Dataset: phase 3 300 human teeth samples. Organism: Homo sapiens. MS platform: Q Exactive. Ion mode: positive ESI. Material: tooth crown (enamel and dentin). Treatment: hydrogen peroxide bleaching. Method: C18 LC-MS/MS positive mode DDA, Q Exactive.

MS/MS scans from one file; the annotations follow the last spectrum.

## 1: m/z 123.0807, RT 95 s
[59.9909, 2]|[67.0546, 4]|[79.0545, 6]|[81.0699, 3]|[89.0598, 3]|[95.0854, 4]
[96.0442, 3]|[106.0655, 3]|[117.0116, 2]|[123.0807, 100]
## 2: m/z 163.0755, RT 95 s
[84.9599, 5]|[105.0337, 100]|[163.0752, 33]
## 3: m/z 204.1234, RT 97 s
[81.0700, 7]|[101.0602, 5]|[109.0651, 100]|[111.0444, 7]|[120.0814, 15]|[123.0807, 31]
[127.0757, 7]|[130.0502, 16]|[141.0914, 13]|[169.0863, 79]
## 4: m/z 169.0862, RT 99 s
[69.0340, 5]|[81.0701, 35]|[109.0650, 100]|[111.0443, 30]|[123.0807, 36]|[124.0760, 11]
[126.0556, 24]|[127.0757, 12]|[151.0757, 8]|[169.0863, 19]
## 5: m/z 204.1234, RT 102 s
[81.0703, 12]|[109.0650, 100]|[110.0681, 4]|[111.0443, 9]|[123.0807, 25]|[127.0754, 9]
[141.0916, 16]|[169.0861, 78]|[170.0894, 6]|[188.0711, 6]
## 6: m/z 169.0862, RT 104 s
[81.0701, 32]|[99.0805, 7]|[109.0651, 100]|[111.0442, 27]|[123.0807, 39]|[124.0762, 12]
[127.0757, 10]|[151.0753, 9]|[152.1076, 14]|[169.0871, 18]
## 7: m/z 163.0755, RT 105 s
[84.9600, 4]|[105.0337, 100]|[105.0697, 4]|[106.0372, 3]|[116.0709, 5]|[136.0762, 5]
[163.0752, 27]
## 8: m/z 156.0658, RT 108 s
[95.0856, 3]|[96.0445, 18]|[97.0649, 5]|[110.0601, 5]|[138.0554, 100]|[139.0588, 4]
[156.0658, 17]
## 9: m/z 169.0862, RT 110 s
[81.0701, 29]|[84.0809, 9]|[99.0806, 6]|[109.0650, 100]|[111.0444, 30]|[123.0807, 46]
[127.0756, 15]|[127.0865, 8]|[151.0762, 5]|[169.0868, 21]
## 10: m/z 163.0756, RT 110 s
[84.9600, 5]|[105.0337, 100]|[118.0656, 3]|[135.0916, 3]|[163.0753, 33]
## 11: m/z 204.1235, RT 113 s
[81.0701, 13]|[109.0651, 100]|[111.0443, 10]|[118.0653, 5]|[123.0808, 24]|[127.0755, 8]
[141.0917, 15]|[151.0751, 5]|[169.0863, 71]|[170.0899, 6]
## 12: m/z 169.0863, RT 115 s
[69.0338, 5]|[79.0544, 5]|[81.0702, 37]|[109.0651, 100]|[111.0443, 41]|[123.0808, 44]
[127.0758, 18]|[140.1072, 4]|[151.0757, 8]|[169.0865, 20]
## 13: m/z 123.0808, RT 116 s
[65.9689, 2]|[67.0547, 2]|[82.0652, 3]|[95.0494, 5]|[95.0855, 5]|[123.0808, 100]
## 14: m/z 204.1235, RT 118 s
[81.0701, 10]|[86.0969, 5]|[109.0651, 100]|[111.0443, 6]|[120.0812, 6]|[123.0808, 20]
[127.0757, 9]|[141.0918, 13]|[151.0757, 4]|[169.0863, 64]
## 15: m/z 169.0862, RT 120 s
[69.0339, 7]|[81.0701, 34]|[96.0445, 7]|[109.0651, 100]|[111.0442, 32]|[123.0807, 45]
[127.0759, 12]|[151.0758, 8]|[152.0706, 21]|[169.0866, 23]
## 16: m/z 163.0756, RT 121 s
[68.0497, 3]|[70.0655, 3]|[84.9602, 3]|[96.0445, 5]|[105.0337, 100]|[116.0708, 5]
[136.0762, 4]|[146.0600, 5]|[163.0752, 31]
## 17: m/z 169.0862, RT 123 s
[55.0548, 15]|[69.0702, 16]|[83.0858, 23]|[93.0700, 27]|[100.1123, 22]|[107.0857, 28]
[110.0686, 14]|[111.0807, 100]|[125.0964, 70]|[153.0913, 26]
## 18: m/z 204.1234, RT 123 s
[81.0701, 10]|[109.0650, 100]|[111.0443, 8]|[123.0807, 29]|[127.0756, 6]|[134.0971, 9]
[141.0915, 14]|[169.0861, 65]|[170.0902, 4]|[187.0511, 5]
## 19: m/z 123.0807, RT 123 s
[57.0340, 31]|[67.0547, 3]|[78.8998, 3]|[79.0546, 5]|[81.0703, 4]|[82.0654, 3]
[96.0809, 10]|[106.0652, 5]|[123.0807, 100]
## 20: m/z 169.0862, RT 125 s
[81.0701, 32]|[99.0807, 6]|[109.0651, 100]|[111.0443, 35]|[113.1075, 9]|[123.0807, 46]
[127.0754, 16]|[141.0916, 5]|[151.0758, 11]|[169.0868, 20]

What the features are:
1 (123.0807): Ion formula C8H11O+; adduct and structure open. Confidence 0.95.
Peak assignments: 67.0546 = C5H7+ (loss of C3H4O); 79.0545 = C6H7+ (loss of C2H4O); 81.0699 = C6H9+ (loss of C2H2O); 95.0854 = C7H11+ (loss of CO); 123.0807 = precursor
Structure candidates for C8H10O [M+H]+, most likely first: 3-cyclopenta-1,3-dien-1-ylpropanal, O=CCCC1=CC=CC1 (6%); 3-cyclopent-3-en-1-ylprop-2-enal, O=CC=CC1CC=CC1 (4%); other (90%)
2 (163.0755): C10H11O2+; most likely C10H10O2 as [M+H]+. No structure assigned. Confidence 0.94.
Peak assignments: 105.0337 = C7H5O+ (loss of C3H6O); 163.0752 = precursor
Structure candidates for C10H10O2 [M+H]+, most likely first: Allyl benzoate, C=CCOC(=O)c1ccccc1 (25%); 1-(7-methoxycyclohepta-1,3,4,6-tetraen-1-yl)ethanone, COC1=CC=C=CC=C1C(C)=O (6%); Benzoylacetone, CC(=O)CC(=O)c1ccccc1 (4%); other (65%)
3 (204.1234): Ion formula C9H18NO4+; adduct and structure open.
Peak assignments: 81.0700 = C6H9+ (loss of C3H9NO4); 101.0602 = C5H9O2+ (loss of C4H9NO2); 109.0651 = C7H9O+ (loss of C2H9NO3); 111.0444 = C6H7O2+ (loss of C3H11NO2); 123.0807 = C8H11O+ (loss of CH7NO3); 127.0757 = C7H11O2+ (loss of C2H7NO2); 141.0914 = C8H13O2+ (loss of CH5NO2); 169.0863 = C9H13O3+ (loss of H2O + NH3)
4 (169.0862): Ion formula C9H13O3+; adduct and structure open. Confidence 1.00.
Peak assignments: 69.0340 = C4H5O+ (loss of C5H8O2); 81.0701 = C6H9+ (loss of C3H4O3); 109.0650 = C7H9O+ (loss of C2H4O2); 111.0443 = C6H7O2+ (loss of C3H6O); 123.0807 = C8H11O+ (loss of CH2O2); 127.0757 = C7H11O2+ (loss of C2H2O); 151.0757 = C9H11O2+ (loss of H2O); 169.0863 = precursor
5 (204.1234): Ion formula C9H18NO4+; adduct and structure open.
Peak assignments: 81.0703 = C6H9+ (loss of C3H9NO4); 109.0650 = C7H9O+ (loss of C2H9NO3); 111.0443 = C6H7O2+ (loss of C3H11NO2); 123.0807 = C8H11O+ (loss of CH7NO3); 127.0754 = C7H11O2+ (loss of C2H7NO2); 141.0916 = C8H13O2+ (loss of CH5NO2); 169.0861 = C9H13O3+ (loss of H2O + NH3)
6 (169.0862): Ion formula C9H13O3+; adduct and structure open. Confidence 1.00.
Peak assignments: 81.0701 = C6H9+ (loss of C3H4O3); 99.0805 = C6H11O+ (loss of C3H2O2); 109.0651 = C7H9O+ (loss of C2H4O2); 111.0442 = C6H7O2+ (loss of C3H6O); 123.0807 = C8H11O+ (loss of CH2O2); 127.0757 = C7H11O2+ (loss of C2H2O); 151.0753 = C9H11O2+ (loss of H2O); 169.0871 = precursor
7 (163.0755): Ion formula C10H11O2+; adduct and structure open. Confidence 1.00.
Peak assignments: 105.0337 = C7H5O+ (loss of C3H6O); 163.0752 = precursor
Structure candidates for C10H10O2 [M+H]+, most likely first: Benzoylacetone, CC(=O)CC(=O)c1ccccc1 (48%); Allyl benzoate, C=CCOC(=O)c1ccccc1 (10%); other (42%)
8 (156.0658): C7H10NO3+; most likely C7H9NO3 as [M+H]+. No structure assigned. Confidence 0.97.
Peak assignments: 96.0445 = C5H6NO+ (loss of C2H4O2); 97.0649 = C6H9O+ (loss of CHNO2); 110.0601 = C6H8NO+ (loss of CH2O2); 138.0554 = C7H8NO2+ (loss of H2O); 156.0658 = precursor
Structure candidates for C7H9NO3 [M+H]+, most likely first: 3-(5-oxo-1,2-dihydropyrrol-4-yl)propanoic acid, O=C(O)CCC1=CCNC1=O (21%); 3-(5-methyl-1,3-oxazol-4-yl)propanoic acid, Cc1ocnc1CCC(=O)O (5%); other (74%)
9 (169.0862): C9H13O3+; most likely C9H12O3 as [M+H]+. No structure assigned. Confidence 0.95.
Peak assignments: 81.0701 = C6H9+ (loss of C3H4O3); 99.0806 = C6H11O+ (loss of C3H2O2); 109.0650 = C7H9O+ (loss of C2H4O2); 111.0444 = C6H7O2+ (loss of C3H6O); 123.0807 = C8H11O+ (loss of CH2O2); 127.0756 = C7H11O2+ (loss of C2H2O); 151.0762 = C9H11O2+ (loss of H2O); 169.0868 = precursor
Structure candidates for C9H12O3 [M+H]+, most likely first: 3-methyl-2-(3-oxobutyl)-2H-furan-5-one, CC(=O)CCC1OC(=O)C=C1C (22%); 3,5-dimethyl-5-(2-oxopropyl)furan-2-one, CC(=O)CC1(C)C=C(C)C(=O)O1 (10%); CC(=O)CCC1=C(C)COC1=O (in silico) (5%); other (63%)
10 (163.0756): Ion formula C10H11O2+; adduct and structure open. Confidence 1.00.
Peak assignments: 105.0337 = C7H5O+ (loss of C3H6O); 163.0753 = precursor
Structure candidates for C10H10O2 [M+H]+, most likely first: Benzoylacetone, CC(=O)CC(=O)c1ccccc1 (48%); Allyl benzoate, C=CCOC(=O)c1ccccc1 (10%); other (42%)
11 (204.1235): C9H18NO4+; most likely C9H14O4 as [M+NH4]+. No structure assigned. Likely class: Lactones.
Peak assignments: 81.0701 = C6H9+ (loss of C3H9NO4); 109.0651 = C7H9O+ (loss of C2H9NO3); 111.0443 = C6H7O2+ (loss of C3H11NO2); 123.0808 = C8H11O+ (loss of CH7NO3); 127.0755 = C7H11O2+ (loss of C2H7NO2); 141.0917 = C8H13O2+ (loss of CH5NO2); 151.0751 = C9H11O2+ (loss of 2 H2O + NH3); 169.0863 = C9H13O3+ (loss of H2O + NH3)
Structure candidates for C9H14O4 [M+NH4]+, most likely first: 3-(2,2-dimethyl-5-oxooxolan-3-yl)propanoic acid, CC1(C)OC(=O)CC1CCC(=O)O (6%); 3-hydroxy-5,5-dimethyl-3-(2-oxopropyl)oxolan-2-one, CC(=O)CC1(O)CC(C)(C)OC1=O (4%); other (90%)
12 (169.0863): Ion formula C9H13O3+; adduct and structure open. Confidence 1.00.
Peak assignments: 69.0338 = C4H5O+ (loss of C5H8O2); 79.0544 = C6H7+ (loss of C3H6O3); 81.0702 = C6H9+ (loss of C3H4O3); 109.0651 = C7H9O+ (loss of C2H4O2); 111.0443 = C6H7O2+ (loss of C3H6O); 123.0808 = C8H11O+ (loss of CH2O2); 127.0758 = C7H11O2+ (loss of C2H2O); 151.0757 = C9H11O2+ (loss of H2O); 169.0865 = precursor
13 (123.0808): Ion formula C8H11O+; adduct and structure open. Confidence 0.95.
Peak assignments: 67.0547 = C5H7+ (loss of C3H4O); 95.0494 = C6H7O+ (loss of C2H4); 95.0855 = C7H11+ (loss of CO); 123.0808 = precursor
14 (204.1235): C9H18NO4+; most likely C9H14O4 as [M+NH4]+. No structure assigned.
Peak assignments: 81.0701 = C6H9+ (loss of C3H9NO4); 109.0651 = C7H9O+ (loss of C2H9NO3); 111.0443 = C6H7O2+ (loss of C3H11NO2); 123.0808 = C8H11O+ (loss of CH7NO3); 127.0757 = C7H11O2+ (loss of C2H7NO2); 141.0918 = C8H13O2+ (loss of CH5NO2); 169.0863 = C9H13O3+ (loss of H2O + NH3)
Structure candidates for C9H14O4 [M+NH4]+, most likely first: 3-(2,2-dimethyl-5-oxooxolan-3-yl)propanoic acid, CC1(C)OC(=O)CC1CCC(=O)O (6%); 3-hydroxy-5,5-dimethyl-3-(2-oxopropyl)oxolan-2-one, CC(=O)CC1(O)CC(C)(C)OC1=O (4%); other (90%)
15 (169.0862): Ion formula C9H13O3+; adduct and structure open. Confidence 1.00.
Peak assignments: 69.0339 = C4H5O+ (loss of C5H8O2); 81.0701 = C6H9+ (loss of C3H4O3); 109.0651 = C7H9O+ (loss of C2H4O2); 111.0442 = C6H7O2+ (loss of C3H6O); 123.0807 = C8H11O+ (loss of CH2O2); 127.0759 = C7H11O2+ (loss of C2H2O); 151.0758 = C9H11O2+ (loss of H2O); 169.0866 = precursor
16 (163.0756): Ion formula C10H11O2+; adduct and structure open.
Peak assignments: 105.0337 = C7H5O+ (loss of C3H6O); 163.0752 = precursor
Structure candidates for C10H10O2 [M+H]+, most likely first: Benzoylacetone, CC(=O)CC(=O)c1ccccc1 (27%); Allyl benzoate, C=CCOC(=O)c1ccccc1 (6%); other (67%)
17 (169.0862): Ion formula C9H13O3+; adduct and structure open. Confidence 0.99.
Peak assignments: 55.0548 = C4H7+ (loss of C5H6O3); 69.0702 = C5H9+ (loss of C4H4O3); 83.0858 = C6H11+ (loss of C3H2O3); 93.0700 = C7H9+ (loss of C2H4O3); 107.0857 = C8H11+ (loss of CH2O3); 111.0807 = C7H11O+ (loss of C2H2O2); 125.0964 = C8H13O+ (loss of CO2)
18 (204.1234): C9H18NO4+; most likely C9H14O4 as [M+NH4]+. No structure assigned.
Peak assignments: 81.0701 = C6H9+ (loss of C3H9NO4); 109.0650 = C7H9O+ (loss of C2H9NO3); 111.0443 = C6H7O2+ (loss of C3H11NO2); 123.0807 = C8H11O+ (loss of CH7NO3); 127.0756 = C7H11O2+ (loss of C2H7NO2); 141.0915 = C8H13O2+ (loss of CH5NO2); 169.0861 = C9H13O3+ (loss of H2O + NH3)
Structure candidates for C9H14O4 [M+NH4]+, most likely first: 3-(2,2-dimethyl-5-oxooxolan-3-yl)propanoic acid, CC1(C)OC(=O)CC1CCC(=O)O (6%); 3-hydroxy-5,5-dimethyl-3-(2-oxopropyl)oxolan-2-one, CC(=O)CC1(O)CC(C)(C)OC1=O (4%); other (90%)
19 (123.0807): Ion formula C8H11O+; adduct and structure open. Confidence 0.96.
Peak assignments: 57.0340 = C3H5O+ (loss of C5H6); 67.0547 = C5H7+ (loss of C3H4O); 79.0546 = C6H7+ (loss of C2H4O); 81.0703 = C6H9+ (loss of C2H2O); 123.0807 = precursor
Structure candidates for C8H10O [M+H]+, most likely first: 1-cyclopenta-2,4-dien-1-ylpropan-1-one, CCC(=O)C1C=CC=C1 (12%); bicyclo[2.2.1]hept-5-ene-2-carbaldehyde, O=CC1CC2C=CC1C2 (8%); other (80%)
20 (169.0862): Ion formula C9H13O3+; adduct and structure open. Confidence 1.00.
Peak assignments: 81.0701 = C6H9+ (loss of C3H4O3); 99.0807 = C6H11O+ (loss of C3H2O2); 109.0651 = C7H9O+ (loss of C2H4O2); 111.0443 = C6H7O2+ (loss of C3H6O); 123.0807 = C8H11O+ (loss of CH2O2); 127.0754 = C7H11O2+ (loss of C2H2O); 141.0916 = C8H13O2+ (loss of CO); 151.0758 = C9H11O2+ (loss of H2O); 169.0868 = precursor
